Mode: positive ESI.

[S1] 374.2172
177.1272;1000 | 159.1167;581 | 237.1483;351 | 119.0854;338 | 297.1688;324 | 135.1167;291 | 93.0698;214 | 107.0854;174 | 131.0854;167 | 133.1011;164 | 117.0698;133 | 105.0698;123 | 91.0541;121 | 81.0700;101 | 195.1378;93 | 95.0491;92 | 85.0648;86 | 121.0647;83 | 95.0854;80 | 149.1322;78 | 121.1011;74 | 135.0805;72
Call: C18H32NO7+; most likely C18H28O7 as [M+NH4]+. No structure assigned. RT 281 s.
Peaks:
- 297.1688 C16H25O5+ (C2H7NO2 lost)
- 237.1483 C14H21O3+
- 195.1378 C12H19O2+
- 177.1272 C12H17O+
- 159.1167 C12H15+
- 149.1322 C11H17+
- 135.1167 C10H15+
- 135.0805 C9H11O+
- 131.0854 C10H11+
- 121.1011 C9H13+
- 121.0647 C8H9O+
- 119.0854 C9H11+
- 117.0698 C9H9+
- 107.0854 C8H11+
- 105.0698 C8H9+
- 95.0854 C7H11+
- 95.0491 C6H7O+
- 93.0698 C7H9+
- 91.0541 C7H7+
- 85.0648 C5H9O+
- 81.0700 C6H9+

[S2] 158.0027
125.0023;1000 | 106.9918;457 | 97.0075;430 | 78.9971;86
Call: No confident match or formula. RT 280 s.

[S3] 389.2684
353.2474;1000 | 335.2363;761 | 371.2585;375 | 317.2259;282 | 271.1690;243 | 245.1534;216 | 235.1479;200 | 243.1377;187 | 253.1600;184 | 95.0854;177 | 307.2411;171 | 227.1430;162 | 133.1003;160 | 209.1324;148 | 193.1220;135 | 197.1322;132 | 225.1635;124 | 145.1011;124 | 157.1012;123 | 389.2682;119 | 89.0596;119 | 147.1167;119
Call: Ion formula C24H37O4+; adduct and structure open. Class: Steroids and steroid derivatives. RT 275 s.
Peaks:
- 389.2682 C24H37O4+ precursor
- 371.2585 C24H35O3+ (H2O lost)
- 353.2474 C24H33O2+ (2 H2O lost)
- 335.2363 C24H31O+ (3 H2O lost)
- 317.2259 C24H29+ (H8O4 lost)
- 307.2411 C23H31+ (CH6O4 lost)
- 271.1690 C18H23O2+
- 245.1534 C16H21O2+
- 243.1377 C16H19O2+
- 227.1430 C16H19O+
- 225.1635 C17H21+
- 209.1324 C16H17+
- 197.1322 C15H17+
- 193.1220 C12H17O2+
- 157.1012 C12H13+
- 147.1167 C11H15+
- 145.1011 C11H13+
- 95.0854 C7H11+

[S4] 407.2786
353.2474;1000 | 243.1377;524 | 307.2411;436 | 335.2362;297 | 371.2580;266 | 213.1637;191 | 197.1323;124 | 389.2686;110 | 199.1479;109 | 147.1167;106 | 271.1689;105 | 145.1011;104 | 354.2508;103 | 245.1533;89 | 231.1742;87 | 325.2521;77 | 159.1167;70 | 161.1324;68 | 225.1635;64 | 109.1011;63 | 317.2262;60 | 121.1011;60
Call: Putatively 3-alpha-7-beta-12-keto (C24H38O5, [M+H]+): CC(CCC(=O)O)C1CCC2C3C(O)CC4CC(O)CCC4(C)C3CC(=O)C12C. Belongs to Lipids and lipid-like molecules > Steroids and steroid derivatives. RT 277 s.
Peaks:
- 389.2686 C24H37O4+ (H2O lost)
- 371.2580 C24H35O3+ (2 H2O lost)
- 353.2474 C24H33O2+ (3 H2O lost)
- 335.2362 C24H31O+ (H8O4 lost)
- 325.2521 C23H33O+ (CH6O4 lost)
- 317.2262 C24H29+ (H10O5 lost)
- 307.2411 C23H31+
- 245.1533 C16H21O2+
- 231.1742 C16H23O+
- 213.1637 C16H21+
- 199.1479 C15H19+
- 197.1323 C15H17+
- 161.1324 C12H17+
- 159.1167 C12H15+
- 147.1167 C11H15+
- 145.1011 C11H13+
- 121.1011 C9H13+
- 109.1011 C8H13+

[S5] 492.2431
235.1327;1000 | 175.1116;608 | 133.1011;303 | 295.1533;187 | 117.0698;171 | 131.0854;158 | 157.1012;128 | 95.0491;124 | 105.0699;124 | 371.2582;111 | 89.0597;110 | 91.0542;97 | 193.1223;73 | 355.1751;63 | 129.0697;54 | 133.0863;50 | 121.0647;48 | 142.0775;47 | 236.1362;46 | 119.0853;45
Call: C22H38NO11+; most likely C22H34O11 as [M+NH4]+. No structure assigned. RT 271 s.
Peaks:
- 355.1751 C18H27O7+
- 295.1533 C16H23O5+
- 235.1327 C14H19O3+
- 193.1223 C12H17O2+
- 175.1116 C12H15O+
- 157.1012 C12H13+
- 131.0854 C10H11+
- 129.0697 C10H9+
- 121.0647 C8H9O+
- 119.0853 C9H11+
- 117.0698 C9H9+
- 105.0699 C8H9+
- 95.0491 C6H7O+
- 91.0542 C7H7+
- 89.0597 C4H9O2+

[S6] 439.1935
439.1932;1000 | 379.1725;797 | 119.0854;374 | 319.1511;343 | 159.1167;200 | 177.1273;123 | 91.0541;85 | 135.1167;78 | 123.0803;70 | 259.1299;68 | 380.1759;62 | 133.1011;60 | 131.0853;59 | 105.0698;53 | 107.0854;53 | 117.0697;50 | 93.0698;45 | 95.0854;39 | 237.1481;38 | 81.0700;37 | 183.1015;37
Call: C20H32NaO9+; most likely C20H32O9 as [M+Na]+. No structure assigned. Class: Carboxylic acids and derivatives. RT 269 s.
Peaks:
- 439.1932 C20H32NaO9+ precursor
- 379.1725 C18H28NaO7+ (C2H4O2 lost)
- 319.1511 C16H24NaO5+
- 259.1299 C14H20NaO3+
- 237.1481 C14H21O3+
- 183.1015 C10H15O3+
- 177.1273 C12H17O+
- 159.1167 C12H15+
- 135.1167 C10H15+
- 131.0853 C10H11+
- 123.0803 C8H11O+
- 119.0854 C9H11+
- 117.0697 C9H9+
- 107.0854 C8H11+
- 105.0698 C8H9+
- 95.0854 C7H11+
- 93.0698 C7H9+
- 91.0541 C7H7+
- 81.0700 C6H9+

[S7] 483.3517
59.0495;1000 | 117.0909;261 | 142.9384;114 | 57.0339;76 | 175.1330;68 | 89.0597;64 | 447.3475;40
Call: [M+H]+ of C24H50O9. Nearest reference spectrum PPG (8), CC(O)COC(C)COC(C)COC(C)COC(C)COC(C)COC(C)COC(C)CO; the fit is partial, so an isomer is as likely. Belongs to Organic oxygen compounds / Organooxygen compounds. RT 273 s.
Peaks:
- 175.1330 C9H19O3+
- 117.0909 C6H13O2+
- 59.0495 C3H7O+
- 57.0339 C3H5O+

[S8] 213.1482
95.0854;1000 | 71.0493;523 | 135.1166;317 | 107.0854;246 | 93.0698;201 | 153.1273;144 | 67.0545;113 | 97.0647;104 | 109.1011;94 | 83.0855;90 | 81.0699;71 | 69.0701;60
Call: Ion formula C12H21O3+; adduct and structure open. RT 270 s.
Peaks:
- 153.1273 C10H17O+ (C2H4O2 lost)
- 135.1166 C10H15+ (C2H6O3 lost)
- 109.1011 C8H13+
- 107.0854 C8H11+
- 97.0647 C6H9O+
- 95.0854 C7H11+
- 93.0698 C7H9+
- 83.0855 C6H11+
- 81.0699 C6H9+
- 71.0493 C4H7O+
- 69.0701 C5H9+
- 67.0545 C5H7+

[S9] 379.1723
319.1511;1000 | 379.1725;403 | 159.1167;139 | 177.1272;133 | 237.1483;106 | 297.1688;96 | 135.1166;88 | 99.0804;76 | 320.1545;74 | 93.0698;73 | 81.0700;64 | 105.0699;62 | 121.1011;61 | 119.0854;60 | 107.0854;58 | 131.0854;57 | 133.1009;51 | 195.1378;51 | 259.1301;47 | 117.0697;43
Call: C18H28NaO7+; most likely C18H28O7 as [M+Na]+. No structure assigned. RT 280 s.
Peaks:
- 379.1725 C18H28NaO7+ precursor
- 319.1511 C16H24NaO5+ (C2H4O2 lost)
- 297.1688 C16H25O5+ (C2H3NaO2 lost)
- 259.1301 C14H20NaO3+
- 237.1483 C14H21O3+
- 195.1378 C12H19O2+
- 177.1272 C12H17O+
- 159.1167 C12H15+
- 135.1166 C10H15+
- 131.0854 C10H11+
- 121.1011 C9H13+
- 119.0854 C9H11+
- 117.0697 C9H9+
- 107.0854 C8H11+
- 105.0699 C8H9+
- 99.0804 C6H11O+
- 93.0698 C7H9+
- 81.0700 C6H9+

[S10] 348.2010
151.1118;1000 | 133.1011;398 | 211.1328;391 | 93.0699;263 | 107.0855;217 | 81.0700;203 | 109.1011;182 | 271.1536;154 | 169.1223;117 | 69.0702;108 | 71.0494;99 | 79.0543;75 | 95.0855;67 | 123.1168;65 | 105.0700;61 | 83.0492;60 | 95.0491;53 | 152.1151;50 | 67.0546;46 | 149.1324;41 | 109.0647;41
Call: C16H30NO7+; most likely C16H26O7 as [M+NH4]+. No structure assigned. RT 278 s.
Peaks:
- 271.1536 C14H23O5+ (C2H7NO2 lost)
- 211.1328 C12H19O3+
- 169.1223 C10H17O2+
- 151.1118 C10H15O+
- 149.1324 C11H17+
- 123.1168 C9H15+
- 109.1011 C8H13+
- 109.0647 C7H9O+
- 107.0855 C8H11+
- 105.0700 C8H9+
- 95.0855 C7H11+
- 95.0491 C6H7O+
- 93.0699 C7H9+
- 83.0492 C5H7O+
- 81.0700 C6H9+
- 79.0543 C6H7+
- 71.0494 C4H7O+
- 69.0702 C5H9+
- 67.0546 C5H7+

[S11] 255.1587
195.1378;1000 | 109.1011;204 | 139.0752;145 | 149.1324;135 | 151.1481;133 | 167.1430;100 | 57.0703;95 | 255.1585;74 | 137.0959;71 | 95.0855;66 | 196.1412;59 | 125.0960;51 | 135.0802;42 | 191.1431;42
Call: Ion formula C14H23O4+; adduct and structure open. RT 279 s.
Peaks:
- 255.1585 C14H23O4+ precursor
- 195.1378 C12H19O2+ (C2H4O2 lost)
- 191.1431 C13H19O+ (CH2O2 + H2O lost)
- 167.1430 C11H19O+ (C3H4O3 lost)
- 151.1481 C11H19+
- 149.1324 C11H17+
- 139.0752 C8H11O2+
- 137.0959 C9H13O+
- 135.0802 C9H11O+
- 125.0960 C8H13O+
- 109.1011 C8H13+
- 95.0855 C7H11+
- 57.0703 C4H9+

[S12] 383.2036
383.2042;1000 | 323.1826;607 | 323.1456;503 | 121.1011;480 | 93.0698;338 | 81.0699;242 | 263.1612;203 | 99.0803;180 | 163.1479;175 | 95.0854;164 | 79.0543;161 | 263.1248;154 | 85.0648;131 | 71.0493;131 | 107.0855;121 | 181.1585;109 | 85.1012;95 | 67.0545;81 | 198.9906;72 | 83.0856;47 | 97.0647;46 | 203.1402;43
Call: C18H32NaO7+; most likely C18H32O7 as [M+Na]+. No structure assigned. RT 282 s.
Peaks:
- 383.2042 C18H32NaO7+ precursor
- 323.1826 C16H28NaO5+ (C2H4O2 lost)
- 323.1456 C15H24NaO6+ (C3H8O lost)
- 263.1612 C14H24NaO3+
- 263.1248 C13H20NaO4+
- 203.1402 C12H20NaO+
- 181.1585 C12H21O+
- 163.1479 C12H19+
- 121.1011 C9H13+
- 107.0855 C8H11+
- 99.0803 C6H11O+
- 97.0647 C6H9O+
- 95.0854 C7H11+
- 93.0698 C7H9+
- 85.1012 C6H13+
- 85.0648 C5H9O+
- 83.0856 C6H11+
- 81.0699 C6H9+
- 79.0543 C6H7+
- 71.0493 C4H7O+
- 67.0545 C5H7+

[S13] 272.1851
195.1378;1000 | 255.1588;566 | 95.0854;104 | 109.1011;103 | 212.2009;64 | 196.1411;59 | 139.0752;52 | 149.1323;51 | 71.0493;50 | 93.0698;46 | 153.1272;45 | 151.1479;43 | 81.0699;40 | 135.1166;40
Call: Ion formula C14H26NO4+; adduct and structure open. RT 281 s.
Peaks:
- 255.1588 C14H23O4+ (NH3 lost)
- 195.1378 C12H19O2+ (C2H7NO2 lost)
- 153.1272 C10H17O+
- 151.1479 C11H19+
- 149.1323 C11H17+
- 139.0752 C8H11O2+
- 135.1166 C10H15+
- 109.1011 C8H13+
- 95.0854 C7H11+
- 93.0698 C7H9+
- 81.0699 C6H9+
- 71.0493 C4H7O+

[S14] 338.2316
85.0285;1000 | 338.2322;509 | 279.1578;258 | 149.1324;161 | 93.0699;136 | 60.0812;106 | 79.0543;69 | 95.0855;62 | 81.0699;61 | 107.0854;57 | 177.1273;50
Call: [M+H]+ of CAR 12:3, C19H31NO4 (rule-based lipid annotation). Double-bond position and branching are not determined. RT 277 s.
Peaks:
- 338.2322 C19H32NO4+ precursor
- 279.1578 C16H23O4+ (C3H9N lost)
- 177.1273 C12H17O+
- 149.1324 C11H17+
- 107.0854 C8H11+
- 95.0855 C7H11+
- 93.0699 C7H9+
- 85.0285 C4H5O2+
- 81.0699 C6H9+
- 79.0543 C6H7+
- 60.0812 C3H10N+

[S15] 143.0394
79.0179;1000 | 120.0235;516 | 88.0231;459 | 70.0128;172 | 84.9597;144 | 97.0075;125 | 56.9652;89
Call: Unknown. RT 274 s.

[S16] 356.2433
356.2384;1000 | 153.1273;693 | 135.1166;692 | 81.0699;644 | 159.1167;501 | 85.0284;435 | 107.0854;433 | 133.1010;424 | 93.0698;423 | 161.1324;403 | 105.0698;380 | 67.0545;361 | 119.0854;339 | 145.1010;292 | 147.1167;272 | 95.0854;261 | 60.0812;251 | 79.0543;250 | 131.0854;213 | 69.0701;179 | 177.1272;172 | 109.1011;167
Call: Lipid: CAR 12:2;O (C19H33NO5, [M+H]+). RT 273 s.
Peaks:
- 177.1272 C12H17O+
- 161.1324 C12H17+
- 159.1167 C12H15+
- 153.1273 C10H17O+
- 147.1167 C11H15+
- 145.1010 C11H13+
- 135.1166 C10H15+
- 131.0854 C10H11+
- 119.0854 C9H11+
- 109.1011 C8H13+
- 107.0854 C8H11+
- 105.0698 C8H9+
- 95.0854 C7H11+
- 93.0698 C7H9+
- 85.0284 C4H5O2+
- 81.0699 C6H9+
- 79.0543 C6H7+
- 69.0701 C5H9+
- 67.0545 C5H7+
- 60.0812 C3H10N+

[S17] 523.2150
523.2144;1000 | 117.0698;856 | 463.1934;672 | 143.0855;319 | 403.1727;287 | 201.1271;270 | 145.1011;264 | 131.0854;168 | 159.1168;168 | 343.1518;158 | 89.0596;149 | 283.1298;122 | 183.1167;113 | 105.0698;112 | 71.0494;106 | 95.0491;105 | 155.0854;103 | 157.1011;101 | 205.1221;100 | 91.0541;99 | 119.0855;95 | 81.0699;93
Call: C24H36NaO11+; most likely C24H36O11 as [M+Na]+. No structure assigned. RT 281 s.
Peaks:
- 523.2144 C24H36NaO11+ precursor
- 463.1934 C22H32NaO9+ (C2H4O2 lost)
- 403.1727 C20H28NaO7+
- 343.1518 C18H24NaO5+
- 283.1298 C16H20NaO3+
- 205.1221 C13H17O2+
- 201.1271 C14H17O+
- 183.1167 C14H15+
- 159.1168 C12H15+
- 157.1011 C12H13+
- 155.0854 C12H11+
- 145.1011 C11H13+
- 143.0855 C11H11+
- 131.0854 C10H11+
- 119.0855 C9H11+
- 117.0698 C9H9+
- 105.0698 C8H9+
- 95.0491 C6H7O+
- 91.0541 C7H7+
- 89.0596 C4H9O2+
- 81.0699 C6H9+
- 71.0494 C4H7O+

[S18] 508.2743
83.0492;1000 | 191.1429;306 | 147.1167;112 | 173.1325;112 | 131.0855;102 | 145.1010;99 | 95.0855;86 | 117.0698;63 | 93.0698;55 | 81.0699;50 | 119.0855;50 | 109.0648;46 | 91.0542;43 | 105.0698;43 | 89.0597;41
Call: C23H42NO11+; most likely C23H38O11 as [M+NH4]+. No structure assigned. RT 279 s.
Peaks:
- 191.1429 C13H19O+
- 173.1325 C13H17+
- 147.1167 C11H15+
- 145.1010 C11H13+
- 131.0855 C10H11+
- 119.0855 C9H11+
- 117.0698 C9H9+
- 109.0648 C7H9O+
- 105.0698 C8H9+
- 95.0855 C7H11+
- 93.0698 C7H9+
- 91.0542 C7H7+
- 89.0597 C4H9O2+
- 83.0492 C5H7O+
- 81.0699 C6H9+

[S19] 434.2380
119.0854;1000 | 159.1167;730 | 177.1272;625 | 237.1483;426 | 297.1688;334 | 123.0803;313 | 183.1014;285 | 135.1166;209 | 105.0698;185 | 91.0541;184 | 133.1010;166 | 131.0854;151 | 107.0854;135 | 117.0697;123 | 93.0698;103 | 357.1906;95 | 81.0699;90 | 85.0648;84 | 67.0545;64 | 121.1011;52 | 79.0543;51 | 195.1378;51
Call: C20H36NO9+; most likely C20H32O9 as [M+NH4]+. No structure assigned. Class: Carboxylic acids and derivatives. RT 270 s.
Peaks:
- 357.1906 C18H29O7+ (C2H7NO2 lost)
- 297.1688 C16H25O5+
- 237.1483 C14H21O3+
- 195.1378 C12H19O2+
- 183.1014 C10H15O3+
- 177.1272 C12H17O+
- 159.1167 C12H15+
- 135.1166 C10H15+
- 131.0854 C10H11+
- 123.0803 C8H11O+
- 121.1011 C9H13+
- 119.0854 C9H11+
- 117.0697 C9H9+
- 107.0854 C8H11+
- 105.0698 C8H9+
- 93.0698 C7H9+
- 91.0541 C7H7+
- 85.0648 C5H9O+
- 81.0699 C6H9+
- 79.0543 C6H7+
- 67.0545 C5H7+

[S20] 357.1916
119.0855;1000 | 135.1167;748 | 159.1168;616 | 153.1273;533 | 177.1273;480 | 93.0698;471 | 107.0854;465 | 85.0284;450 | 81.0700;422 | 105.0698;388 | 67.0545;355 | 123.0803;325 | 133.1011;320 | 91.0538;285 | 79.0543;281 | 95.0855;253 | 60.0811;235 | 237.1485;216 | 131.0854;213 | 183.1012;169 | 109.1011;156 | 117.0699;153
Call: C18H29O7+; most likely C18H28O7 as [M+H]+. No structure assigned. RT 273 s.
Peaks:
- 237.1485 C14H21O3+
- 183.1012 C10H15O3+
- 177.1273 C12H17O+
- 159.1168 C12H15+
- 153.1273 C10H17O+
- 135.1167 C10H15+
- 131.0854 C10H11+
- 123.0803 C8H11O+
- 119.0855 C9H11+
- 117.0699 C9H9+
- 109.1011 C8H13+
- 107.0854 C8H11+
- 105.0698 C8H9+
- 95.0855 C7H11+
- 93.0698 C7H9+
- 91.0538 C7H7+
- 85.0284 C4H5O2+
- 81.0700 C6H9+
- 79.0543 C6H7+
- 67.0545 C5H7+

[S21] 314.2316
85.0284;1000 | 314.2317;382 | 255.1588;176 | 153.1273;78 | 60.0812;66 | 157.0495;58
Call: CAR 10:1, C17H31NO4, [M+H]+; acylcarnitine by its class-specific fragments. RT 274 s.
Peaks:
- 314.2317 C17H32NO4+ precursor
- 255.1588 C14H23O4+ (C3H9N lost)
- 157.0495 C7H9O4+
- 153.1273 C10H17O+
- 85.0284 C4H5O2+
- 60.0812 C3H10N+

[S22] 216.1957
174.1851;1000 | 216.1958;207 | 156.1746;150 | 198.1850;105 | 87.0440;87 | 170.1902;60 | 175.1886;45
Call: C12H26NO2+; most likely C12H25NO2 as [M+H]+. No structure assigned. Class: Carboxylic acids and derivatives. RT 281 s.
Structure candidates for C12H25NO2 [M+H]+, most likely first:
- 0.20 CCCCCCCCN(CCO)C(C)=O (in silico)
- 0.80 something else
Peaks:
- 216.1958 C12H26NO2+ precursor
- 198.1850 C12H24NO+ (H2O lost)
- 174.1851 C10H24NO+ (C2H2O lost)
- 170.1902 C11H24N+ (CH2O2 lost)
- 156.1746 C10H22N+ (C2H4O2 lost)
- 87.0440 C4H7O2+

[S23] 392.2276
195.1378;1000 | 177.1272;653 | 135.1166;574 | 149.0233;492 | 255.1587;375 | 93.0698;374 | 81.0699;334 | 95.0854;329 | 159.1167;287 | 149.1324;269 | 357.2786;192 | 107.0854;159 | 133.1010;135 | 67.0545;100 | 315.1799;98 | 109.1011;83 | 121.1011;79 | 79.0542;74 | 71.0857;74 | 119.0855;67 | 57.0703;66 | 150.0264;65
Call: C18H34NO8+; most likely C18H30O8 as [M+NH4]+. No structure assigned. Class: Carboxylic acids and derivatives. RT 280 s.
Peaks:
- 315.1799 C16H27O6+ (C2H7NO2 lost)
- 255.1587 C14H23O4+
- 195.1378 C12H19O2+
- 177.1272 C12H17O+
- 159.1167 C12H15+
- 149.1324 C11H17+
- 149.0233 C8H5O3+
- 135.1166 C10H15+
- 121.1011 C9H13+
- 119.0855 C9H11+
- 109.1011 C8H13+
- 107.0854 C8H11+
- 95.0854 C7H11+
- 93.0698 C7H9+
- 81.0699 C6H9+
- 79.0542 C6H7+
- 71.0857 C5H11+
- 67.0545 C5H7+
- 57.0703 C4H9+

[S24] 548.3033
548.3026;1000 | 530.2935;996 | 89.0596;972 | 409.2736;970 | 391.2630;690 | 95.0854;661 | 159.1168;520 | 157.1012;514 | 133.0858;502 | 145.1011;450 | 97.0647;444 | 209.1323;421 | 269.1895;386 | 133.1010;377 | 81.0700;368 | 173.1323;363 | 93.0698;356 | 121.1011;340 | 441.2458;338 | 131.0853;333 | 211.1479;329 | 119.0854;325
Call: Ion formula C30H46NO6S+; adduct and structure open. RT 284 s.
Peaks:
- 548.3026 C30H46NO6S+ precursor
- 530.2935 C30H44NO5S+ (H2O lost)
- 441.2458 C27H37O3S+
- 409.2736 C27H37O3+
- 391.2630 C27H35O2+
- 269.1895 C19H25O+
- 211.1479 C16H19+
- 209.1323 C16H17+
- 173.1323 C13H17+
- 159.1168 C12H15+
- 157.1012 C12H13+
- 145.1011 C11H13+
- 131.0853 C10H11+
- 121.1011 C9H13+
- 119.0854 C9H11+
- 97.0647 C6H9O+
- 95.0854 C7H11+
- 93.0698 C7H9+
- 81.0700 C6H9+

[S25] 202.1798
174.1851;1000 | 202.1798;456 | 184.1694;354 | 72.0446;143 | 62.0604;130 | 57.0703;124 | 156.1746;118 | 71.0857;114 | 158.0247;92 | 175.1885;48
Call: C11H24NO2+; most likely C11H23NO2 as [M+H]+. No structure assigned. Class: Carboxylic acids and derivatives. RT 274 s.
Structure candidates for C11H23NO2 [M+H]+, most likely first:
- 0.19 CCCCCCCCN(C=O)CCO (in silico)
- 0.81 something else
Peaks:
- 202.1798 C11H24NO2+ precursor
- 184.1694 C11H22NO+ (H2O lost)
- 174.1851 C10H24NO+ (CO lost)
- 156.1746 C10H22N+ (CH2O2 lost)
- 72.0446 C3H6NO+
- 71.0857 C5H11+
- 62.0604 C2H8NO+
- 57.0703 C4H9+

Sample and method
Organism: Homo sapiens
MS platform: Q Exactive
Study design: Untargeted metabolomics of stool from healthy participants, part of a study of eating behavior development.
Extract: ethanol-water (9:1)
Method: C18 RP-UHPLC, Q Exactive, positive mode
Material: stool
Clinical group: healthy
Dataset: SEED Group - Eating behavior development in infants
Keywords: Metabolomics
